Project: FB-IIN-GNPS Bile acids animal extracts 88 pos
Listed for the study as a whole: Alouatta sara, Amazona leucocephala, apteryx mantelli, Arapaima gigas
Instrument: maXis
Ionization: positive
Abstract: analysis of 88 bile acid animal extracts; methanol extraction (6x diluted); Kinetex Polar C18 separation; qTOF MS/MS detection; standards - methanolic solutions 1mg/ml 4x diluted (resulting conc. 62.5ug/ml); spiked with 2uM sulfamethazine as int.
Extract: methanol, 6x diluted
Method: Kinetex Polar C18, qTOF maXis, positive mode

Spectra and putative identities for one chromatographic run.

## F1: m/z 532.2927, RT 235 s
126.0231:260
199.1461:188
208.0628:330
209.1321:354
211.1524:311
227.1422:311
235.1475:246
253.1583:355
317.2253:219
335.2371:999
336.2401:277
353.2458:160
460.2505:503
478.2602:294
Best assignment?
C26H46NO8S+; most likely C26H45NO8S as [M+H]+. No structure assigned. Class: Steroids and steroid derivatives. Estimated probability 0.96.
Chance of each structure for C26H45NO8S [M+H]+: CC(CCC(=O)NCCS(=O)(=O)O)C1CCC2(O)C3C(O)CC4CC(O)CC(O)C4(C)C3CCC12C, p=4% | CC(CCC(=O)NCCS(=O)(=O)O)C1CCC2C3C(O)C(O)C4CC(O)CCC4(C)C3CC(O)C12C (in silico), p=3% | CC(CCC(=O)NCCS(=O)(=O)O)C1CCC2C3C(O)CC4CC(O)CC(O)C4(C)C3CC(O)C12C (in silico), p=3% | none of these, p=90%
Assigned peaks: m/z 478.2602 C26H40NO5S+ | m/z 460.2505 C26H38NO4S+ | m/z 335.2371 C24H31O+ | m/z 317.2253 C24H29+ | m/z 253.1583 C18H21O+ | m/z 235.1475 C18H19+ | m/z 227.1422 C16H19O+ | m/z 209.1321 C16H17+ | m/z 208.0628 C7H14NO4S+

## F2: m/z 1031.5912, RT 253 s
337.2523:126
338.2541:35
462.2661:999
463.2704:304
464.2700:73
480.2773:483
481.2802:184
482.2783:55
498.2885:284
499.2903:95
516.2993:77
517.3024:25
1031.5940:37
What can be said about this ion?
The ion is C52H91N2O14S2+. Class: Steroids and steroid derivatives. Estimated probability 1.00.
Chance of each structure for C26H45NO7S [2M+H]+: taurohyocholic acid, CC(CCC(=O)NCCS(=O)(=O)O)C1CCC2C3C(O)C(O)C4CC(O)CCC4(C)C3CCC12C, p=30% | none of these, p=70%
Assigned peaks: m/z 1031.5940 C52H91N2O14S2+ precursor | m/z 498.2885 C26H44NO6S+ | m/z 482.2783 C22H44NO8S+ | m/z 480.2773 C26H42NO5S+ | m/z 462.2661 C26H40NO4S+

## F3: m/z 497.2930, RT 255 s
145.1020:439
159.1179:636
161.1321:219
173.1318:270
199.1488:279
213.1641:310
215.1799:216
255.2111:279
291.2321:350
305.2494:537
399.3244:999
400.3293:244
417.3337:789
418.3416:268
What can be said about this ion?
[M+H-2H2O]+, C27H48O8S, CC(CCCC(CO)COS(=O)(=O)O)C1CCC2C3C(O)CC4CC(O)CCC4(C)C3CC(O)C12C, CARP toxin [level 2]. Belongs to Lipids and lipid-like molecules / Steroids and steroid derivatives.
Assigned peaks: m/z 399.3244 C27H43O2+ | m/z 291.2321 C19H31O2+ | m/z 255.2111 C19H27+ | m/z 215.1799 C16H23+ | m/z 213.1641 C16H21+ | m/z 199.1488 C15H19+ | m/z 173.1318 C13H17+ | m/z 161.1321 C12H17+ | m/z 145.1020 C11H13+

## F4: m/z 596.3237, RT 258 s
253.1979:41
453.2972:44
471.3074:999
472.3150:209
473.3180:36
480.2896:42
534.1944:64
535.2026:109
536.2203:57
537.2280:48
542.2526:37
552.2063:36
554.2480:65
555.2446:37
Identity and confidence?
C29H51NNaO8S+; most likely C29H51NO8S as [M+Na]+. No structure assigned. Class: Steroids and steroid derivatives. Estimated probability 0.93.
Chance of each structure for C29H51NO8S [M+Na]+: CC(CCC(O)C(C)C1C(O)CC2C3C(O)CC4CC(O)CCC4(C)C3CCC21C)C(=O)NCCS(=O)(=O)O (in silico), p=7% | CC(CCC(O)C(C)C1CCC2C3C(O)CC4CC(O)CCC4(C)C3CC(O)C12C)C(=O)NCCS(=O)(=O)O (in silico), p=4% | CC(CCCC(C)C1CC(O)C2C3CC(O)C4(O)CC(O)CCC4(C)C3CCC12C)C(=O)NCCS(=O)(=O)O, p=4% | none of these, p=85%
Assigned peaks: m/z 472.3150 C27H45NaO5+• | m/z 471.3074 C27H44NaO5+ | m/z 253.1979 C16H29S+

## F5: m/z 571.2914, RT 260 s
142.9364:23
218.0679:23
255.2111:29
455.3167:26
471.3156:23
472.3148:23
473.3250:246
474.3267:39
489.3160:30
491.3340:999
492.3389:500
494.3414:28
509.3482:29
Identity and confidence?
C27H48NaO9S+; most likely C27H48O9S as [M+Na]+. No structure assigned. Class: Steroids and steroid derivatives. Estimated probability 0.98.
Chance of each structure for C27H48O9S [M+Na]+: 5beta-scymnol sulfate, CC(CCC(O)C(CO)COS(=O)(=O)O)C1CCC2C3C(O)CC4CC(O)CCC4(C)C3CC(O)C12C, p=30% | none of these, p=70%
Assigned peaks: m/z 491.3340 C27H48NaO6+ | m/z 473.3250 C27H46NaO5+

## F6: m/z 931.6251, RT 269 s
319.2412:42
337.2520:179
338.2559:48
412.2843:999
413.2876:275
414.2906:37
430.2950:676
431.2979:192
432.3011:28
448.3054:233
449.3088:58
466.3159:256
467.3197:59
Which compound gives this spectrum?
The ion is C52H87N2O12+. Class: Steroids and steroid derivatives. Estimated probability 1.00.
Chance of each structure for C26H43NO6 [2M+H]+: glycocholic acid, CC(CCC(=O)NCC(=O)O)C1CCC2C3C(O)CC4CC(O)CCC4(C)C3CC(O)C12C, p=30% | none of these, p=70%
Assigned peaks: m/z 466.3159 C26H44NO6+ | m/z 448.3054 C26H42NO5+ | m/z 430.2950 C26H40NO4+ | m/z 412.2843 C26H38NO3+ | m/z 337.2520 C24H33O+ | m/z 319.2412 C24H31+

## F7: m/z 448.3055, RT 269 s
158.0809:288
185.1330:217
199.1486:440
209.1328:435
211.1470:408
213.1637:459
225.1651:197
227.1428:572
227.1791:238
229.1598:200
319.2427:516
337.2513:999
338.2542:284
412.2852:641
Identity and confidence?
The ion is C26H42NO5+. Class: Steroids and steroid derivatives. Estimated probability 1.00. May be an in-source fragment of F6.
Assigned peaks: m/z 412.2852 C26H38NO3+ | m/z 337.2513 C24H33O+ | m/z 319.2427 C24H31+ | m/z 227.1791 C17H23+ | m/z 227.1428 C16H19O+ | m/z 213.1637 C16H21+ | m/z 211.1470 C16H19+ | m/z 209.1328 C16H17+ | m/z 199.1486 C15H19+ | m/z 185.1330 C14H17+ | m/z 158.0809 C7H12NO3+

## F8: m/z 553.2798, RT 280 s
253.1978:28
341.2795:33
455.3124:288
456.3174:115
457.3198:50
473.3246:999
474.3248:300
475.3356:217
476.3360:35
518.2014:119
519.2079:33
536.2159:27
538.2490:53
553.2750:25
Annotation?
C27H46NaO8S+; most likely C27H46O8S as [M+Na]+. No structure assigned. Class: Steroids and steroid derivatives. Estimated probability 0.93.
Assigned peaks: m/z 553.2750 C27H46NaO8S+ precursor | m/z 473.3246 C27H46NaO5+ | m/z 455.3124 C27H44NaO4+

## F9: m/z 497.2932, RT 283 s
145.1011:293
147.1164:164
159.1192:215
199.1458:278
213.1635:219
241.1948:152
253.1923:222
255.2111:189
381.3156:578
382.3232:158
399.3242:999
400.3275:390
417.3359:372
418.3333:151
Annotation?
[M+H-2H2O]+ of C27H48O8S: 5b-Cyprinol sulfate, CC(CCCC(CO)COS(=O)(=O)O)C1CCC2C3C(O)CC4CC(O)CCC4(C)C3CC(O)C12C, or an isomer much like it. Class: Steroids and steroid derivatives. Estimated probability 0.92.
Chance of each structure for C27H48O8S [M+H-2H2O]+: CC(CCCC(C)(O)COS(=O)(=O)O)C1CCC2C3C(O)CC4CC(O)CCC4(C)C3CC(O)C12C, p=7% | 5b-Cyprinol sulfate, CC(CCCC(CO)COS(=O)(=O)O)C1CCC2C3C(O)CC4CC(O)CCC4(C)C3CC(O)C12C, p=7% | none of these, p=86%
Assigned peaks: m/z 417.3359 C27H45O3+ | m/z 399.3242 C27H43O2+ | m/z 255.2111 C19H27+ | m/z 241.1948 C18H25+ | m/z 213.1635 C16H21+ | m/z 159.1192 C9H19S+ | m/z 147.1164 C11H15+ | m/z 145.1011 C11H13+

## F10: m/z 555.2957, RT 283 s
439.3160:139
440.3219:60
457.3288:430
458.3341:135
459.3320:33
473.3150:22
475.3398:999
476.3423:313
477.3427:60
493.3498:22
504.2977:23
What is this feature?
C27H48NaO8S+; most likely C27H48O8S as [M+Na]+. No structure assigned. Class: Steroids and steroid derivatives. Estimated probability 0.98.
Assigned peaks: m/z 475.3398 C27H48NaO5+ | m/z 457.3288 C27H46NaO4+

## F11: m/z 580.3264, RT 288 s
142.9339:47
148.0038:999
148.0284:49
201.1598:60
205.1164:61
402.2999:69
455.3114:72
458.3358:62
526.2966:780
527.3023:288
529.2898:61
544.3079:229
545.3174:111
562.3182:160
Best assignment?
C29H51NNaO7S+; most likely C29H51NO7S as [M+Na]+. No structure assigned. Class: Steroids and steroid derivatives. Estimated probability 0.95.
Chance of each structure for C29H51NO7S [M+Na]+: CC(CCCC(C)C1CCC2C3C(O)CC4CC(O)CCC4(C)C3CC(O)C12C)C(=O)NCCS(=O)(=O)O, p=30% | none of these, p=70%
Assigned peaks: m/z 562.3182 C29H49NNaO6S+ | m/z 455.3114 C27H44NaO4+ | m/z 402.2999 C25H40NO3+

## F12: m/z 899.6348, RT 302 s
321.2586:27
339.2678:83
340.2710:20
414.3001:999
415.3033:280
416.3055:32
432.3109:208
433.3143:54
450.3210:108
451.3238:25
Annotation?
The ion is C52H87N2O10+. Class: Steroids and steroid derivatives. Estimated probability 1.00.
Chance of each structure for C26H43NO5 [2M+H]+: Glycoursodeoxycholic acid, CC(CCC(=O)NCC(=O)O)C1CCC2C3C(O)CC4CC(O)CCC4(C)C3CCC12C, p=30% | glycodeoxycholic acid, CC(CCC(=O)NCC(=O)O)C1CCC2C3CCC4CC(O)CCC4(C)C3CC(O)C12C, p=6% | Glycohyodeoxycholic acid, CC(CCC(=O)NCC(=O)O)C1CCC2C3CC(O)C4CC(O)CCC4(C)C3CCC12C, p=5% | none of these, p=59%
Assigned peaks: m/z 450.3210 C26H44NO5+ | m/z 432.3109 C26H42NO4+ | m/z 414.3001 C26H40NO3+ | m/z 339.2678 C24H35O+

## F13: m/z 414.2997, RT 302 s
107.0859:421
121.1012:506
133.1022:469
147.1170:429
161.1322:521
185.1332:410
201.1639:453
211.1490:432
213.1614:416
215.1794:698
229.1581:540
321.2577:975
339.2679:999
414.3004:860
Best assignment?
The ion is C26H40NO3+. Class: Steroids and steroid derivatives. Possibly formed in the source. Estimated probability 1.00. Possibly an in-source product of F12.
Assigned peaks: m/z 414.3004 C26H40NO3+ precursor | m/z 339.2679 C24H35O+ | m/z 321.2577 C24H33+ | m/z 229.1581 C16H21O+ | m/z 215.1794 C16H23+ | m/z 201.1639 C15H21+ | m/z 185.1332 C14H17+ | m/z 161.1322 C12H17+ | m/z 147.1170 C11H15+ | m/z 121.1012 C9H13+ | m/z 107.0859 C8H11+

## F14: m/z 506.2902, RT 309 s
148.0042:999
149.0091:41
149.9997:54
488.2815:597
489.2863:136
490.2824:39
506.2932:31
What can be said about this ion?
C26H45NNaO5S+; most likely C26H45NO5S as [M+Na]+. No structure assigned. Class: Steroids and steroid derivatives. Estimated probability 1.00.
Chance of each structure for C26H45NO5S [M+Na]+: CC(CCC(=O)NCCS(=O)(=O)O)C1CCC2C3C(O)CC4CCCCC4(C)C3CCC12C, p=8% | CC(CCC(=O)NCCS(=O)(=O)O)C1CCC2C3CCC4CC(O)CCC4(C)C3CC(C)C12, p=4% | none of these, p=88%
Assigned peaks: m/z 506.2932 C26H45NNaO5S+ precursor | m/z 488.2815 C26H43NNaO4S+ | m/z 149.9997 C7H4NOS+ | m/z 148.0042 C2H7NNaO3S+

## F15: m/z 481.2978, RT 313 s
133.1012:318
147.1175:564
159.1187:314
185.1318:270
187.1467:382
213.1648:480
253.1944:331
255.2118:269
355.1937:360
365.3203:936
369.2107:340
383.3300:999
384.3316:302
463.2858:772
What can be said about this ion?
C27H45O5S+; most likely C27H48O7S as [M+H-2H2O]+. No structure assigned. Class: Steroids and steroid derivatives. Estimated probability 0.92.
Chance of each structure for C27H48O7S [M+H-2H2O]+: CC(CCCC(C)C1CCC2C3C(O)CC4CC(O)CCC4(C)C3CC(O)C12C)COS(=O)(=O)O (in silico), p=10% | none of these, p=90%
Assigned peaks: m/z 463.2858 C27H43O4S+ | m/z 383.3300 C27H43O+ | m/z 355.1937 C19H31O4S+ | m/z 253.1944 C19H25+ | m/z 185.1318 C14H17+ | m/z 147.1175 C11H15+ | m/z 133.1012 C10H13+

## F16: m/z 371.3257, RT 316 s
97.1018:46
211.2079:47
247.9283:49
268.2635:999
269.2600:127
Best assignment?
The ion is C21H43N2O3+. Estimated probability 0.99.
Assigned peaks: m/z 268.2635 C17H34NO+ | m/z 97.1018 C7H13+

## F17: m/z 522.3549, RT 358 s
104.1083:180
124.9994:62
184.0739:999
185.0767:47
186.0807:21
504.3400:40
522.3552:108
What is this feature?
Lipid: LPC 18:1 (C26H52NO7P, [M+H]+).
Assigned peaks: m/z 522.3552 C26H53NO7P+ precursor | m/z 184.0739 C5H15NO4P+ | m/z 124.9994 C2H6O4P+

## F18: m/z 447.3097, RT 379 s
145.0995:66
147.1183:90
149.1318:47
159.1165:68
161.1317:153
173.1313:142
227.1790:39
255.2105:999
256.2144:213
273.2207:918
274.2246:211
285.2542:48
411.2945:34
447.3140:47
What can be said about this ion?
C27H43O5+; most likely C27H42O5 as [M+H]+. No structure assigned. Class: Steroids and steroid derivatives. Estimated probability 0.96.
Chance of each structure for C27H42O5 [M+H]+: CC1COC2(OC3CC4C5CCC6CC(O)CCC6(C)C5CCC4(C)C3C2C)C(O)C1=O, p=30% | CC1C2C(CC3C4CCC5CC(O)CCC5(C)C4CCC32C)OC12CCC(C(=O)O)CO2 (in silico), p=4% | none of these, p=66%
Assigned peaks: m/z 447.3140 C27H43O5+ precursor | m/z 273.2207 C19H29O+ | m/z 255.2105 C19H27+ | m/z 161.1317 C12H17+ | m/z 159.1165 C12H15+ | m/z 149.1318 C11H17+

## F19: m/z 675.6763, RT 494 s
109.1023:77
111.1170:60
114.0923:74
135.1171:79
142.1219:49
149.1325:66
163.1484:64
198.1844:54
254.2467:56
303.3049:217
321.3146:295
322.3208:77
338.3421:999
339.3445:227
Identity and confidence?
The ion is C44H87N2O2+. Class: Fatty Acyls. Estimated probability 0.99.
Assigned peaks: m/z 338.3421 C22H44NO+ | m/z 321.3146 C22H41O+ | m/z 303.3049 C22H39+ | m/z 254.2467 C16H32NO+ | m/z 198.1844 C12H24NO+ | m/z 163.1484 C12H19+ | m/z 149.1325 C11H17+ | m/z 142.1219 C8H16NO+ | m/z 135.1171 C10H15+ | m/z 111.1170 C8H15+

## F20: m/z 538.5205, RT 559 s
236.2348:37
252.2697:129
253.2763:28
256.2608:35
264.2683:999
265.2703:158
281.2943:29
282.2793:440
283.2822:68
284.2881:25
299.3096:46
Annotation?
Cer 18:1;O2/16:0, C34H67NO3, [M+H]+; ceramide by its class-specific fragments.
Assigned peaks: m/z 282.2793 C18H36NO+ | m/z 264.2683 C18H34N+

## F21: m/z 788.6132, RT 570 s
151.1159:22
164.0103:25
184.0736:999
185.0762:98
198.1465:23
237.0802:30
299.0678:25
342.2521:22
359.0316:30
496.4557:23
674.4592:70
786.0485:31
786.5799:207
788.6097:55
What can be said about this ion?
Level 3: PC 36:1 | C44H86NO8P | [M+H]+.
Assigned peaks: m/z 788.6097 C44H87NO8P+ precursor | m/z 184.0736 C5H15NO4P+

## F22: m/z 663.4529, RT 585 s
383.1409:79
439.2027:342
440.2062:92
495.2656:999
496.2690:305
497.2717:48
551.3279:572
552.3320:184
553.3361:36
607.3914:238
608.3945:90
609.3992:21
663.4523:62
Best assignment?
C42H63O4P, seen as [M+H]+. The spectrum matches Tris(2,4-di-tert-butylphenyl)phosphate, CC(C)(C)c1ccc(OP(=O)(Oc2ccc(C(C)(C)C)cc2C(C)(C)C)Oc2ccc(C(C)(C)C)cc2C(C)(C)C)c(C(C)(C)C)c1 (MSI level 2). A positional isomer or stereoisomer could give the same spectrum. Class: Organic phosphoric acids and derivatives.
Assigned peaks: m/z 663.4523 C42H64O4P+ precursor | m/z 607.3914 C38H56O4P+ | m/z 551.3279 C34H48O4P+ | m/z 495.2656 C30H40O4P+ | m/z 439.2027 C26H32O4P+ | m/z 383.1409 C22H24O4P+

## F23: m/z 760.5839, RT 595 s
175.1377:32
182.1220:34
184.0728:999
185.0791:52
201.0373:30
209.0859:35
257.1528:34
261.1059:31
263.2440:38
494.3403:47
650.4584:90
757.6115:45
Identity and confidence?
Fragments are those of a phosphatidylcholine. Mass fits PC 34:1, C42H82NO8P, as [M+H]+.
Assigned peaks: m/z 184.0728 C5H15NO4P+
